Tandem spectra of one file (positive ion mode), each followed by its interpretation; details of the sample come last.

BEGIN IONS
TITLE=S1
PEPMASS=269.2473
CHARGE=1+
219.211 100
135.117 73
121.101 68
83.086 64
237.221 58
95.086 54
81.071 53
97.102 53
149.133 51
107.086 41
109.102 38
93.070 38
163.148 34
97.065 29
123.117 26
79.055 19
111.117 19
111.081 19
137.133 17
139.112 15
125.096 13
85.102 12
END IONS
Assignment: Assigned ions: 237.221 C16H29O+, 219.211 C16H27+, 135.117 C10H15+, 121.101 C9H13+, 95.086 C7H11+, 83.086 C6H11+. Composition C17H33O2+; not identified further. Likely class: Fatty Acyls. Elutes at 11.6 min.
Candidates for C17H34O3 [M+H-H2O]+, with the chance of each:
  methyl 7-hydroxyhexadecanoate, CCCCCCCCCC(O)CCCCCC(=O)OC, p=7%
  methyl 10-hydroxyhexadecanoate, CCCCCCC(O)CCCCCCCCC(=O)OC, p=7%
  methyl 8-hydroxyhexadecanoate, CCCCCCCCC(O)CCCCCCC(=O)OC, p=6%
  methyl 6-hydroxyhexadecanoate, CCCCCCCCCCC(O)CCCCC(=O)OC, p=5%
  methyl 9-hydroxyhexadecanoate, CCCCCCCC(O)CCCCCCCC(=O)OC, p=3%
  something else, p=72%

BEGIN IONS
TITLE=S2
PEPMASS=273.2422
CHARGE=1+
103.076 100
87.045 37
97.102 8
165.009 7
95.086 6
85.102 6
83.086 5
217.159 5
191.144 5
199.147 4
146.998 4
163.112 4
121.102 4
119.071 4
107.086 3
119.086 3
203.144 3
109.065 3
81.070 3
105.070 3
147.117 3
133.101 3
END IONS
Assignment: Assigned ions: 103.076 C5H11O2+, 97.102 C7H13+, 87.045 C4H7O2+. C16H33O3+; most likely C16H32O3 as [M+H]+. No structure assigned. Elutes at 11.2 min.

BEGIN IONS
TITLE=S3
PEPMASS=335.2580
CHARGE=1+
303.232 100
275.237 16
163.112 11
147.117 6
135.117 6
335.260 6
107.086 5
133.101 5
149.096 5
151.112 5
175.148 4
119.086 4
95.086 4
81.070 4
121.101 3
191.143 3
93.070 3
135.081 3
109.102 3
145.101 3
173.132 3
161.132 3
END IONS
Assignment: Fragments: 303.232 C20H31O2+, 275.237 C19H31O+, 163.112 C11H15O+, 147.117 C11H15+, 135.117 C10H15+, 107.086 C8H11+. C21H35O3+; most likely C21H34O3 as [M+H]+. No structure assigned. Elutes at 11.0 min.

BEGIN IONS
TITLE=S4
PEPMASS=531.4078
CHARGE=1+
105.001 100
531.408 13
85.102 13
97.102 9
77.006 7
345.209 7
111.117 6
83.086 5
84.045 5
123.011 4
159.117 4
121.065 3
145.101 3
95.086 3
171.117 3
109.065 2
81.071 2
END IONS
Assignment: Peaks explained: 105.001 C3H5O2S+, 85.102 C6H13+. C30H59O5S+; most likely C30H58O5S as [M+H]+. No structure assigned. Likely class: Carboxylic acids and derivatives. Elutes at 11.2 min.
Candidates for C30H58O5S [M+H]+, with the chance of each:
  Didodecyl 3,3'-sulphinylbispropionate, CCCCCCCCCCCCOC(=O)CC[S+]([O-])CCC(=O)OCCCCCCCCCCCC, p=30%
  CCCCCCCCCCCCOC(=O)CCSCCC(=O)OCCCCCCC(O)CCCCC, p=4%
  CCCCCCCCCCCCOC(=O)CCSCC(O)C(=O)OCCCCCCCCCCCC, p=3%
  CCCCCCCCCCCCOC(=O)CCSCCC(=O)OCCCCCCCCCCCCO (in silico), p=3%
  something else, p=60%

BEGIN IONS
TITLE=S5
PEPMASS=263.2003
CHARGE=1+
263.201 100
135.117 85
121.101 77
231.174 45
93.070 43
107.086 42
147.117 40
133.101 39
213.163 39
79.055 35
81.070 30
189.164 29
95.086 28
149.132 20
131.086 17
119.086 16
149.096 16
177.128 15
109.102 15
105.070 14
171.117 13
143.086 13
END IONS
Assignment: Composition C17H27O2+; not identified further. Elutes at 10.9 min.

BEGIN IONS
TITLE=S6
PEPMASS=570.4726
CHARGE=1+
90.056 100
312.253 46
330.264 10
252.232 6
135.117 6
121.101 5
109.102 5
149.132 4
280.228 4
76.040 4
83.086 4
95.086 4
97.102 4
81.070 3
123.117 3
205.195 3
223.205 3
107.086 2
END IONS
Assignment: Fragment formulas: 330.264 C18H36NO4+, 312.253 C18H34NO3+, 90.056 C3H8NO2+. Composition C33H64NO6+; not identified further. Likely class: Carboxylic acids and derivatives. Elutes at 13.0 min.

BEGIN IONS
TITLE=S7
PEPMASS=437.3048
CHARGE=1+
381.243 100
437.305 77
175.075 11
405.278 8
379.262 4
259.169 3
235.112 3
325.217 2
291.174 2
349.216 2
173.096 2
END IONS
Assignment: Fragment formulas: 381.243 C25H33O3+, 175.075 C11H11O2+. Composition C29H41O3+; not identified further. Elutes at 11.5 min.

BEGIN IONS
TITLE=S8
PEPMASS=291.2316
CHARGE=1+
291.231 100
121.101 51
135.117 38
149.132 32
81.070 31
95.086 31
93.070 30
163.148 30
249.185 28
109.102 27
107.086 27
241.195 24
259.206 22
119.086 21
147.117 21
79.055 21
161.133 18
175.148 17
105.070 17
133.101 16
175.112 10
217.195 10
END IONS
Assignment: Main product ions: 149.132 C11H17+, 135.117 C10H15+, 121.101 C9H13+, 81.070 C6H9+. Composition C19H31O2+; not identified further. Elutes at 11.2 min.

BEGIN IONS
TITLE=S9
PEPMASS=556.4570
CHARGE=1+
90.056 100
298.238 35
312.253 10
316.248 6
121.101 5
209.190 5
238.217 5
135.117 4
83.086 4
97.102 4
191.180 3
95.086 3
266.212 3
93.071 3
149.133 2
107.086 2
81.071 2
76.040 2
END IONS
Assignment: Fragment formulas: 312.253 C18H34NO3+, 298.238 C17H32NO3+, 90.056 C3H8NO2+. Composition C32H62NO6+; not identified further. Likely class: Carboxylic acids and derivatives. Elutes at 12.7 min.

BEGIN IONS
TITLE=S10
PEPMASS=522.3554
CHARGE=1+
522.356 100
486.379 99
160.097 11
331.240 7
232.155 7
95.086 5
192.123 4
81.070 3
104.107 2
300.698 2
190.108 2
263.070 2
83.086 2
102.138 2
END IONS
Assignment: Unassigned. Elutes at 12.3 min.

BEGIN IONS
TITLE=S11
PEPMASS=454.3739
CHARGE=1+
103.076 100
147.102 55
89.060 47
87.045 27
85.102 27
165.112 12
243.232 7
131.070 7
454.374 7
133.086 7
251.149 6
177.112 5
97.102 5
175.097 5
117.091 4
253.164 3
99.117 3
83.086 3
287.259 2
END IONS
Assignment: Fragments: 165.112 C7H17O4+, 147.102 C7H15O3+, 103.076 C5H11O2+, 89.060 C4H9O2+, 87.045 C4H7O2+, 85.102 C6H13+. C23H52NO7+; most likely C23H48O7 as [M+NH4]+. No structure assigned. Elutes at 11.0 min.

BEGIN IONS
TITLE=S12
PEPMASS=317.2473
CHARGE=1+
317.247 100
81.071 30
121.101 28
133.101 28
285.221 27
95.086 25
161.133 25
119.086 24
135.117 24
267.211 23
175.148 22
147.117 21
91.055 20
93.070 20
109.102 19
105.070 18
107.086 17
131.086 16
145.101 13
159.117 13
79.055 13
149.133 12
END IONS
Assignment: Peaks explained: 285.221 C20H29O+, 133.101 C10H13+, 121.101 C9H13+, 81.071 C6H9+. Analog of FA 20:5 ethyl ester; mass difference -14.0157, -CH2. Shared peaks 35, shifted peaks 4. Likely C21H32O2, observed as [M+H]+. Reads as one CH2 fewer (demethylated form or lower homolog). The formula is firmer than the structure. Elutes at 11.3 min.

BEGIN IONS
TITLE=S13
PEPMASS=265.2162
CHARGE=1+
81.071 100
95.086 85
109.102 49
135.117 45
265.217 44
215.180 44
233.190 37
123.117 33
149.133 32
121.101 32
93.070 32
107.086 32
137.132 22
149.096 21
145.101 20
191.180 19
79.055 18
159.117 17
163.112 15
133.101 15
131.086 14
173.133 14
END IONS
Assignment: Main product ions: 109.102 C8H13+, 95.086 C7H11+, 81.071 C6H9+. Composition C17H29O2+; not identified further. Likely class: Fatty Acyls. Elutes at 11.1 min.

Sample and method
Source given for the study: environmental samples
MS platform: Q Exactive
Preparation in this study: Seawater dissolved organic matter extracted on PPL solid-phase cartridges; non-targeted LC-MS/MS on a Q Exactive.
Extract: PPL solid-phase extraction
Setting: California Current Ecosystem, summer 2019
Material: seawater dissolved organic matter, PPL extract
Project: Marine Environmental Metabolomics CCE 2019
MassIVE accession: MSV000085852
